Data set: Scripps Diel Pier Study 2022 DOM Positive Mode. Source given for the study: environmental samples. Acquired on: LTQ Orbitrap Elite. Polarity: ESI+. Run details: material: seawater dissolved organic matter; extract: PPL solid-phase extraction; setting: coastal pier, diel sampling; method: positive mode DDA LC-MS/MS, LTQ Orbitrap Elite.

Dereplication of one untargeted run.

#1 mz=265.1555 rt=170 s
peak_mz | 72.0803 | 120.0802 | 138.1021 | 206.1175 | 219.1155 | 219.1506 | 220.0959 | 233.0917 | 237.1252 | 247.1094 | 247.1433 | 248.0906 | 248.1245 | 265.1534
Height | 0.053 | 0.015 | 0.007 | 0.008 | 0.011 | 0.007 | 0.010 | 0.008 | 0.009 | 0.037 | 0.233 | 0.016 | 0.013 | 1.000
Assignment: The ion is C14H21N2O3+. Confidence 1.00.
Fragment ions: 265.1534: C14H21N2O3+ (precursor); 247.1433: C14H19N2O2+ loss of H2O; 220.0959: C12H14NO3+ loss of C2H7N; 120.0802: C8H10N+ loss of C6H11NO3; 72.0803: C4H10N+ loss of C10H11NO3
Chance of each structure for C14H20N2O3 [M+H]+: CC(C)C(NC(=O)CNCc1ccccc1)C(=O)O (0.05); Phenylalanylvaline, CC(C)C(NC(=O)C(N)Cc1ccccc1)C(=O)O (0.04); Valylphenylalanine, CC(C)C(N)C(=O)NC(Cc1ccccc1)C(=O)O (0.04); something else (0.87)

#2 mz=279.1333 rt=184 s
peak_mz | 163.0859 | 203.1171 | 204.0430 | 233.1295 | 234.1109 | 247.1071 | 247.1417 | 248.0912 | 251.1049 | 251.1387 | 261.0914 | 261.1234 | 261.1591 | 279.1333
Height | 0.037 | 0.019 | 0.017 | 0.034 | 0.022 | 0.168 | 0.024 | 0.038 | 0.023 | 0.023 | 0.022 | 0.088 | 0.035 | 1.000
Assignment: The ion is C14H19N2O4+. Confidence 0.99.
Fragment ions: 279.1333: C14H19N2O4+ (precursor); 251.1387: C13H19N2O3+ loss of CO; 248.0912: C13H14NO4+ loss of CH5N; 247.1071: C13H15N2O3+ loss of CH4O; 234.1109: C13H16NO3+ loss of CH3NO; 203.1171: C12H15N2O+ loss of C2H4O3; 163.0859: C9H11N2O+ loss of C5H8O3

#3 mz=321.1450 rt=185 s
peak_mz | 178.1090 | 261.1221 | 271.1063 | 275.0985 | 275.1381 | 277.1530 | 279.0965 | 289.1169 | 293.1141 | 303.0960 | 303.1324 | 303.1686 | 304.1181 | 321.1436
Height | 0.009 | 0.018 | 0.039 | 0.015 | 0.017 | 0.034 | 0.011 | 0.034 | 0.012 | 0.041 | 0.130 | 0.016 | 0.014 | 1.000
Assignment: The ion is C16H21N2O5+. Confidence 1.00.
Fragment ions: 321.1436: C16H21N2O5+ (precursor); 303.1324: C16H19N2O4+ loss of H2O; 289.1169: C15H17N2O4+ loss of CH4O; 279.0965: C13H15N2O5+ loss of C3H6; 277.1530: C15H21N2O3+ loss of CO2; 275.1381: C15H19N2O3+ loss of CH2O2; 271.1063: C15H15N2O3+ loss of CH6O2; 261.1221: C14H17N2O3+ loss of C2H4O2

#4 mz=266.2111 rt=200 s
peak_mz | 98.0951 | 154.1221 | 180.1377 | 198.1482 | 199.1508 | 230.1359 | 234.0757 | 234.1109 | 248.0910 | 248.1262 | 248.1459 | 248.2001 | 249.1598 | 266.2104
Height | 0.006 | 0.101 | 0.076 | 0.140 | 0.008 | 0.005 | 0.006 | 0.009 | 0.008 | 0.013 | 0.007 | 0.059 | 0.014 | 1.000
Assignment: The ion is C16H28NO2+. Confidence 0.99.
Fragment ions: 266.2104: C16H28NO2+ (precursor); 248.2001: C16H26NO+ loss of H2O; 198.1482: C11H20NO2+ loss of C5H8; 180.1377: C11H18NO+ loss of C5H10O; 154.1221: C9H16NO+ loss of C7H12O; 98.0951: C6H12N+ loss of C10H16O2

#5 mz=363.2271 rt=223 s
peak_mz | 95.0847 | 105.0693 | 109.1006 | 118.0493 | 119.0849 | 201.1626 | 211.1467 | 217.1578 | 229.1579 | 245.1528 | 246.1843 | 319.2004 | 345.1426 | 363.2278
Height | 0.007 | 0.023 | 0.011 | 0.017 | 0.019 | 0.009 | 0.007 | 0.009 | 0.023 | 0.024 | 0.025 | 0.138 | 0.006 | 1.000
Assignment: Tentative composition C20H31N2O4+. Confidence 0.79.
Fragment ions: 363.2278: C20H31N2O4+ (precursor); 319.2004: C18H27N2O3+ loss of C2H4O; 246.1843: C16H24NO+ loss of C4H7NO3; 245.1528: C16H21O2+ loss of C4H10N2O2; 229.1579: C16H21O+ loss of C4H10N2O3; 217.1578: C15H21O+ loss of C5H10N2O3; 211.1467: C16H19+ loss of C4H12N2O4; 201.1626: C15H21+ loss of C5H10N2O4; 119.0849: C9H11+; 118.0493: C4H8NO3+; 109.1006: C8H13+; 105.0693: C8H9+; 95.0847: C7H11+

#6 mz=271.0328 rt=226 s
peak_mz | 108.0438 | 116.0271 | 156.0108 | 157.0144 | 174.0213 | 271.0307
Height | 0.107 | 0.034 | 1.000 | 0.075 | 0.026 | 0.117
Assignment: sulfamethizole, Cc1nnc(NS(=O)(=O)c2ccc(N)cc2)s1; C9H10N4O2S2, [M+H]+. No standard was run. Likely class: Benzene and substituted derivatives. Confidence 0.93.
Fragment ions: 271.0307: C9H11N4O2S2+ (precursor); 156.0108: C6H6NO2S+ loss of C3H5N3S; 108.0438: C6H6NO+ loss of C3H5N3OS2
Chance of each structure for C9H10N4O2S2 [M+H]+: sulfamethizole, Cc1nnc(NS(=O)(=O)c2ccc(N)cc2)s1 (0.93); something else (0.07)

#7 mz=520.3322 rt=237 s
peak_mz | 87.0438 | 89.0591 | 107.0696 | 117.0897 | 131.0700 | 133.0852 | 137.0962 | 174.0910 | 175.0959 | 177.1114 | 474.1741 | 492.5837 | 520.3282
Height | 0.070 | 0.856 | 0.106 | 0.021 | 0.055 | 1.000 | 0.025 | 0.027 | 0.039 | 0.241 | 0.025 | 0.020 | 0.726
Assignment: undecaethylene glycol, C22H46O12, [M+NH4]+, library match (level 2). SMILES OCCOCCOCCOCCOCCOCCOCCOCCOCCOCCOCCO.
Fragment ions: 520.3282: C22H50NO12+ (precursor); 177.1114: C8H17O4+; 175.0959: C8H15O4+; 133.0852: C6H13O3+; 131.0700: C6H11O3+; 89.0591: C4H9O2+; 87.0438: C4H7O2+

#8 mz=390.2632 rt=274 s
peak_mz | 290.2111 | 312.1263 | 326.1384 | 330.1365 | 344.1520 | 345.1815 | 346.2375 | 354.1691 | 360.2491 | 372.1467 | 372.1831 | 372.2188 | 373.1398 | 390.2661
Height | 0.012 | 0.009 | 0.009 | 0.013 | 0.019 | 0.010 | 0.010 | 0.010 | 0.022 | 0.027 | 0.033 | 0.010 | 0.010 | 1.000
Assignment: No annotation.

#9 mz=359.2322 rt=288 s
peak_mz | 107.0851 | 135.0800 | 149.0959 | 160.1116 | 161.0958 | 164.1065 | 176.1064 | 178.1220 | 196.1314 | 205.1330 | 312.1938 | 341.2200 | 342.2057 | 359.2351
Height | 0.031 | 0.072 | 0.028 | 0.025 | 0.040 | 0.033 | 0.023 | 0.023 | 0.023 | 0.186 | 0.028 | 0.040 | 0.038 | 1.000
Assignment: Not annotated.

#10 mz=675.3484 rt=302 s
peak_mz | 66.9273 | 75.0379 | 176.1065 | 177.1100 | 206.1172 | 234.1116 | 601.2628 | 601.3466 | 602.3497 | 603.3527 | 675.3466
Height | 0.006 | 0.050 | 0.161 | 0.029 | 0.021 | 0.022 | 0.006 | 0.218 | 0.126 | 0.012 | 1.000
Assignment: Unknown.

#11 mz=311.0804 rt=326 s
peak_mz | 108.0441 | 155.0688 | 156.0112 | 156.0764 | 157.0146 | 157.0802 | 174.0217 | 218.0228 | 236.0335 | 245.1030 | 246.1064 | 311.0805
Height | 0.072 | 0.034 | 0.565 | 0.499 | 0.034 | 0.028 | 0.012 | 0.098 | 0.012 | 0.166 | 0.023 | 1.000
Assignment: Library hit: Sulfadimethoxine; C12H14N4O4S; [M+H]+; COc1cc(NS(=O)(=O)c2ccc(N)cc2)nc(OC)n1.
Fragment ions: 311.0805: C12H15N4O4S+ (precursor); 245.1030: C12H13N4O2+ loss of H2O2S; 218.0228: C6H8N3O4S+ loss of C6H7N; 156.0764: C6H10N3O2+ loss of C6H5NO2S; 156.0112: C6H6NO2S+ loss of C6H9N3O2; 155.0688: C8H11O3+ loss of C4H4N4OS; 108.0441: C6H6NO+

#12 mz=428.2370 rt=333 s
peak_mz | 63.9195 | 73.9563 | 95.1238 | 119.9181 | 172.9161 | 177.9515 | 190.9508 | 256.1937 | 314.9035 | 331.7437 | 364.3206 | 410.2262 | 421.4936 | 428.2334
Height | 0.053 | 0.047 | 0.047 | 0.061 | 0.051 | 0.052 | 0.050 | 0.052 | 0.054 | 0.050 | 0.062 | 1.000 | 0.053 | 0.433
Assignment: No annotation.

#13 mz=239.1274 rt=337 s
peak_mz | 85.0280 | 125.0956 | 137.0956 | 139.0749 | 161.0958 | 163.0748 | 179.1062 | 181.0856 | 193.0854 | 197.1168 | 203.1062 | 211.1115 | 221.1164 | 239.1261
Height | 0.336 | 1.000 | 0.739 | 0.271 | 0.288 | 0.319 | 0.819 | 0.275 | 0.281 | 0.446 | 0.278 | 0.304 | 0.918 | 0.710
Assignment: Likely formula C13H18O4 ([M+H]+, ion C13H19O4+). Confidence 0.93.
Fragment ions: 239.1261: C13H19O4+ (precursor); 221.1164: C13H17O3+ loss of H2O; 203.1062: C13H15O2+ loss of 2 H2O; 197.1168: C11H17O3+ loss of C2H2O; 193.0854: C11H13O3+ loss of C2H6O; 181.0856: C10H13O3+ loss of C3H6O; 179.1062: C11H15O2+ loss of C2H4O2; 163.0748: C10H11O2+ loss of C3H8O2; 161.0958: C11H13O+ loss of C2H6O3; 139.0749: C8H11O2+ loss of C5H8O2; 137.0956: C9H13O+ loss of C4H6O3; 125.0956: C8H13O+ loss of C5H6O3; 85.0280: C4H5O2+ loss of C9H14O2

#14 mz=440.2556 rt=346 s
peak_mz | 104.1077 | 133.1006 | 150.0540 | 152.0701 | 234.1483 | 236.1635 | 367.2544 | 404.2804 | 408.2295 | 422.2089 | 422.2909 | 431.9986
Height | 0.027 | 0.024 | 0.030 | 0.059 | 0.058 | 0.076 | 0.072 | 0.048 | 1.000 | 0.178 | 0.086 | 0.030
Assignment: No annotation.

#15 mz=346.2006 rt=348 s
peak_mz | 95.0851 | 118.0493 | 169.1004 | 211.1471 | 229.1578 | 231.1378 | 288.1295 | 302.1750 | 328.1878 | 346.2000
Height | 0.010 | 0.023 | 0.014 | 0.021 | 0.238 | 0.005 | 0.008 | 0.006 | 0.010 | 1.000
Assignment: The ion is C20H28NO4+. Confidence 1.00.
Fragment ions: 346.2000: C20H28NO4+ (precursor); 229.1578: C16H21O+ loss of C4H7NO3; 211.1471: C16H19+ loss of C4H9NO4; 169.1004: C13H13+ loss of C7H15NO4; 118.0493: C4H8NO3+; 95.0851: C7H11+

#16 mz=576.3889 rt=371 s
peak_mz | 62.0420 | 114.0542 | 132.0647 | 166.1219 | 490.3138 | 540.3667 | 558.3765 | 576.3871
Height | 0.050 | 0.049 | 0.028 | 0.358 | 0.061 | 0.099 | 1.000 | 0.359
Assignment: Tentative composition C33H54NO7+. Confidence 0.76.
Fragment ions: 576.3871: C33H54NO7+ (precursor); 558.3765: C33H52NO6+ loss of H2O; 540.3667: C33H50NO5+ loss of 2 H2O; 490.3138: C28H44NO6+ loss of C5H10O; 166.1219: C10H16NO+; 114.0542: C5H8NO2+

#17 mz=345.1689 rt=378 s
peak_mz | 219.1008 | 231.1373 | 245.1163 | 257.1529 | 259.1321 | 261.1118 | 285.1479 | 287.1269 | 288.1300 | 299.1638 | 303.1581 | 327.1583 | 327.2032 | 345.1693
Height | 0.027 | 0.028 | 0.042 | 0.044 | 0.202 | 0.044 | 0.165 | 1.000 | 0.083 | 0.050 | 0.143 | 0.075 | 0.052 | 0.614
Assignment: The ion is C20H25O5+. Confidence 1.00.
Fragment ions: 345.1693: C20H25O5+ (precursor); 327.1583: C20H23O4+ loss of H2O; 303.1581: C18H23O4+ loss of C2H2O; 299.1638: C19H23O3+ loss of CH2O2; 287.1269: C17H19O4+ loss of C3H6O; 285.1479: C18H21O3+ loss of C2H4O2; 261.1118: C15H17O4+ loss of C5H8O; 259.1321: C16H19O3+ loss of C4H6O2; 257.1529: C17H21O2+ loss of C3H4O3; 245.1163: C15H17O3+ loss of C5H8O2

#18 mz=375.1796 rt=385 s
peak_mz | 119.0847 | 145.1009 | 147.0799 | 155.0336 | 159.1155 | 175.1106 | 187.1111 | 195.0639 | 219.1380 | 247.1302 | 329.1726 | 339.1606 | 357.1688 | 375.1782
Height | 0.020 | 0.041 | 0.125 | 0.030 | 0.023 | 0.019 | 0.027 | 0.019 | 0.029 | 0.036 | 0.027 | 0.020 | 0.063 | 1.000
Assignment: The ion is C21H27O6+. Confidence 0.98.
Fragment ions: 375.1782: C21H27O6+ (precursor); 357.1688: C21H25O5+ loss of H2O; 329.1726: C20H25O4+ loss of CH2O2; 195.0639: C10H11O4+ loss of C11H16O2; 187.1111: C13H15O+ loss of C8H12O5; 175.1106: C12H15O+; 159.1155: C12H15+; 155.0336: C7H7O4+; 147.0799: C10H11O+; 145.1009: C11H13+; 119.0847: C9H11+

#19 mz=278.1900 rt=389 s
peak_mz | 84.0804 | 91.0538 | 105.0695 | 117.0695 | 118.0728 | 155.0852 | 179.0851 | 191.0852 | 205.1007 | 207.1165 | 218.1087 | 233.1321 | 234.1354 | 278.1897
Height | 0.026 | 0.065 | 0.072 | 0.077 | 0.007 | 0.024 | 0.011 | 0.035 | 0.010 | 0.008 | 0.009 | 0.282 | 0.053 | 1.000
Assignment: [M+H]+ of Amitriptyline (C20H23N); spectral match. c1cccc2c1C(=CCCN(C)C)c1ccccc1CC2.
Fragment ions: 278.1897: C20H24N+ (precursor); 233.1321: C18H17+ loss of C2H7N; 205.1007: C16H13+ loss of C4H11N; 191.0852: C15H11+ loss of C5H13N; 179.0851: C14H11+ loss of C6H13N; 155.0852: C12H11+ loss of C8H13N; 117.0695: C9H9+ loss of C11H15N; 105.0695: C8H9+ loss of C12H15N; 91.0538: C7H7+ benzyl/tropylium; 84.0804: C5H10N+ loss of C15H14

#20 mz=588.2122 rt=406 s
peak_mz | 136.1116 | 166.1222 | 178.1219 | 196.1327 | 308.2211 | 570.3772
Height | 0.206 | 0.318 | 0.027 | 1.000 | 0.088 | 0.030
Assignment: Precursor ion composition C22H38NO17+; no structure assigned.
Fragment ions: 308.2211: C18H30NO3+; 196.1327: C11H18NO2+; 166.1222: C10H16NO+; 136.1116: C9H14N+

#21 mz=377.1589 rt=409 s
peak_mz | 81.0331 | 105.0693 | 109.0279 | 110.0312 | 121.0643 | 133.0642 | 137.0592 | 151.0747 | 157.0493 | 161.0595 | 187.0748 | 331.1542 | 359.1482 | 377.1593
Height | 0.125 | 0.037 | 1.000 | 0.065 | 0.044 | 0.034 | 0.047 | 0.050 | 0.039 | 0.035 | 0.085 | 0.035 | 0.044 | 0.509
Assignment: The ion is C20H25O7+. Confidence 1.00.
Fragment ions: 377.1593: C20H25O7+ (precursor); 359.1482: C20H23O6+ loss of H2O; 187.0748: C12H11O2+ loss of C8H14O5; 151.0747: C9H11O2+; 137.0592: C8H9O2+; 121.0643: C8H9O+; 109.0279: C6H5O2+; 81.0331: C5H5O+

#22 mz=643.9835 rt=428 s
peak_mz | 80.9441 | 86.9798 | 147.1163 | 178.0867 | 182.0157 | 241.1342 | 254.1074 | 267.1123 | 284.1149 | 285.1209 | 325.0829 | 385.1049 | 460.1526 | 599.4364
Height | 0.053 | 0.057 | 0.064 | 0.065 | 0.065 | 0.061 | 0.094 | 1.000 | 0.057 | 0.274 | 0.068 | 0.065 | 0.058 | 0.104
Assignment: No confident match or formula.

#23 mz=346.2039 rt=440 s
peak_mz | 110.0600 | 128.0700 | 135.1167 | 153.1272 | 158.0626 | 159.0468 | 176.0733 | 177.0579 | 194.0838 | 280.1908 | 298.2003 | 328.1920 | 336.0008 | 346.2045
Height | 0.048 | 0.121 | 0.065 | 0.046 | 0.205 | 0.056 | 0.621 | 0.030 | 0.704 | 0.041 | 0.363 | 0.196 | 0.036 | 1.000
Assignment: Tentative composition C17H32NO4S+. Confidence 0.87.
Fragment ions: 346.2045: C17H32NO4S+ (precursor); 328.1920: C17H30NO3S+ loss of H2O; 298.2003: C16H28NO4+ loss of CH4S; 194.0838: C7H16NO3S+ loss of C10H16O; 177.0579: C7H13O3S+ loss of C10H19NO; 176.0733: C7H14NO2S+ loss of C10H18O2; 159.0468: C7H11O2S+ loss of C10H21NO2; 158.0626: C7H12NOS+ loss of C10H20O3; 153.1272: C10H17O+ loss of C7H15NO3S; 135.1167: C10H15+; 128.0700: C6H10NO2+; 110.0600: C6H8NO+

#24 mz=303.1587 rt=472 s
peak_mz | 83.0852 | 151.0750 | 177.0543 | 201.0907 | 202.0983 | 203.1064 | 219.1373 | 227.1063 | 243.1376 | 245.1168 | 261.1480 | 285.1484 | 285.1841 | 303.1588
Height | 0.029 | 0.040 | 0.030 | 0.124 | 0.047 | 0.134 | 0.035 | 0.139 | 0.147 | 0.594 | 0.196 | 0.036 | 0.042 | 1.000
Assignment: The ion is C18H23O4+. Confidence 1.00.
Fragment ions: 303.1588: C18H23O4+ (precursor); 261.1480: C16H21O3+ loss of C2H2O; 245.1168: C15H17O3+ loss of C3H6O; 243.1376: C16H19O2+ loss of C2H4O2; 227.1063: C15H15O2+ loss of C3H8O2; 219.1373: C14H19O2+ loss of C4H4O2; 203.1064: C13H15O2+ loss of C5H8O2; 201.0907: C13H13O2+ loss of C5H10O2; 177.0543: C10H9O3+ loss of C8H14O; 151.0750: C9H11O2+ loss of C9H12O2; 83.0852: C6H11+

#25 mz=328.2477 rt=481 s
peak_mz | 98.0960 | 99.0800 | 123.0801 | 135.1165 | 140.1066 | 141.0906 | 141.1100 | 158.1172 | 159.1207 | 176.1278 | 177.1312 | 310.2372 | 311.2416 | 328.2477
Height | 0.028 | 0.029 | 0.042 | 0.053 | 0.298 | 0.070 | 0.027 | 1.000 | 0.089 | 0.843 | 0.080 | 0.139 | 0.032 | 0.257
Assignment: Level 2: C18H33NO4 | [M+H]+ | C(C)(C)CC1NC(=O)CCCCCCCC(C)OC(=O)CC1O.
Fragment ions: 328.2477: C18H34NO4+ (precursor); 310.2372: C18H32NO3+ loss of H2O; 176.1278: C8H18NO3+ loss of C10H16O; 158.1172: C8H16NO2+ loss of C10H18O2; 140.1066: C8H14NO+ loss of C10H20O3; 135.1165: C10H15+ loss of C8H19NO4; 123.0801: C8H11O+

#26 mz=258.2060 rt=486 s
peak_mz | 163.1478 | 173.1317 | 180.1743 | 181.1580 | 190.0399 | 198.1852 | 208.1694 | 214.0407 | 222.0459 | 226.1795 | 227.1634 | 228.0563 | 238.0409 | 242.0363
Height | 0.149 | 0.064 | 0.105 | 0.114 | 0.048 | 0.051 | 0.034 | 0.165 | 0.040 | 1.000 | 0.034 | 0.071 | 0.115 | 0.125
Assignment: Likely formula C14H27NO3 ([M+H]+, ion C14H28NO3+). Confidence 0.96.
Fragment ions: 226.1795: C13H24NO2+ loss of CH4O; 198.1852: C12H24NO+ loss of C2H4O2; 181.1580: C12H21O+ loss of C2H7NO2; 180.1743: C12H22N+ loss of C2H6O3; 173.1317: C13H17+ loss of CH11NO3; 163.1478: C12H19+ loss of C2H9NO3
Chance of each structure for C14H27NO3 [M+H]+: COC(=O)CCCCCCCCCCCC(N)=O (in silico) (0.08); 14-amino-14-oxotetradecanoic acid, NC(=O)CCCCCCCCCCCCC(=O)O (in silico) (0.03); something else (0.89)

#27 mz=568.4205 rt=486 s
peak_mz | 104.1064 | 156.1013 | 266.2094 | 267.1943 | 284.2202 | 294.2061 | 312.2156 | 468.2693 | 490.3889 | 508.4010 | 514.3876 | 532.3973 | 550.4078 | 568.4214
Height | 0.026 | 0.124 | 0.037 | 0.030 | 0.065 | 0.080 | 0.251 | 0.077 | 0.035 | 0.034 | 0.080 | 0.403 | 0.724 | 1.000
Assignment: Tentative composition C32H58NO7+. Confidence 0.75.
Fragment ions: 568.4214: C32H58NO7+ (precursor); 550.4078: C32H56NO6+ loss of H2O; 532.3973: C32H54NO5+ loss of 2 H2O; 514.3876: C32H52NO4+ loss of 3 H2O; 312.2156: C17H30NO4+; 294.2061: C17H28NO3+; 284.2202: C16H30NO3+; 267.1943: C16H27O3+; 266.2094: C16H28NO2+; 156.1013: C8H14NO2+

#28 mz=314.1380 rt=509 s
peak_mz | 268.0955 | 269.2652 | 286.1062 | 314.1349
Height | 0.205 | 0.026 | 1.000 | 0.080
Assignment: Coumarin 314, CCOC(=O)c1cc2cc3c4c(c2oc1=O)CCCN4CCC3; C18H19NO4, [M+H]+. No standard was run. Confidence 0.94.
Fragment ions: 314.1349: C18H20NO4+ (precursor); 286.1062: C16H16NO4+ loss of C2H4; 268.0955: C16H14NO3+ loss of C2H6O
Chance of each structure for C18H19NO4 [M+H]+: Coumarin 314, CCOC(=O)c1cc2cc3c4c(c2oc1=O)CCCN4CCC3 (0.94); something else (0.06)

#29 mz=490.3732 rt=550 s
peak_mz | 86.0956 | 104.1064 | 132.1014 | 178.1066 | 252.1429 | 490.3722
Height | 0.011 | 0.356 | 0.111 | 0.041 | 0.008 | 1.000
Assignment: The ion is C26H52NO7+. Confidence 0.99.
Fragment ions: 490.3722: C26H52NO7+ (precursor); 178.1066: C7H16NO4+; 132.1014: C6H14NO2+; 104.1064: C5H14NO+

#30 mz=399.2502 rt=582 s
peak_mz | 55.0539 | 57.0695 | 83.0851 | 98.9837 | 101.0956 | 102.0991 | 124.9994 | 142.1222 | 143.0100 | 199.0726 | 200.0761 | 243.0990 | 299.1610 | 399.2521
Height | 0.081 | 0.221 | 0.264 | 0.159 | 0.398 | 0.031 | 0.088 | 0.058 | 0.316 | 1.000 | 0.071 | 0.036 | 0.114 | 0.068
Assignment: Tri(butoxyethyl)phosphate, C18H39O7P, [M+H]+, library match (level 2). SMILES CCCCOCCOP(=O)(OCCOCCCC)OCCOCCCC.
Fragment ions: 399.2521: C18H40O7P+ (precursor); 299.1610: C12H28O6P+ loss of C6H12O; 243.0990: C8H20O6P+ loss of C10H20O; 199.0726: C6H16O5P+; 143.0100: C2H8O5P+; 124.9994: C2H6O4P+; 101.0956: C6H13O+; 98.9837: H4O4P+; 83.0851: C6H11+; 57.0695: C4H9+
